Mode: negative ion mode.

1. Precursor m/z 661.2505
strong (>30%): 93.0344 [C6H5O-] 137.0243 [C7H5O3-]
medium (5-30%): 59.0137 [C2H3O2-] 617.2812
weak (<5%): 71.0137 101.0242 113.0242
Assignment: Composition C33H41O14-; not identified further. Class: Prenol lipids. (p = 0.94). CE 27.5.

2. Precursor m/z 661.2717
strong (>30%): 113.0244 [C5H5O3-] 617.2823 [C29H45O14- loss of CO2]
medium (5-30%): 59.0137 [C2H3O2-] 71.0137 [C3H3O2-] 73.0295 [C3H5O2-] 75.0086 [C2H3O3-] 85.0293 [C4H5O2-] 87.0086 [C3H3O3-] 89.0243 [C3H5O3-] 101.0242 [C4H5O3-]
weak (<5%): 57.0345 72.9931 95.0136 99.0088 115.0039 122.0602 131.0355 150.0563 221.0303 315.2863 617.3853
Assignment: Composition C30H45O16-; not identified further. (p = 0.94). CE 27.5.

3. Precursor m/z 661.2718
strong (>30%): 113.0244 [C5H5O3-] 617.2822 [C29H45O14- loss of CO2]
medium (5-30%): 59.0138 [C2H3O2-] 71.0138 [C3H3O2-] 73.0294 [C3H5O2-] 75.0087 [C2H3O3-] 85.0293 [C4H5O2-] 89.0242 [C3H5O3-] 99.0087 [C4H3O3-] 101.0244 [C4H5O3-]
weak (<5%): 57.0342 87.0084 97.0294 161.0454 197.7834 490.2887
Assignment: Composition C30H45O16-; not identified further. (p = 0.94). CE 27.5.

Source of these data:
Study organism: Selaginella moellendorffii
MS platform: Q Exactive
Title: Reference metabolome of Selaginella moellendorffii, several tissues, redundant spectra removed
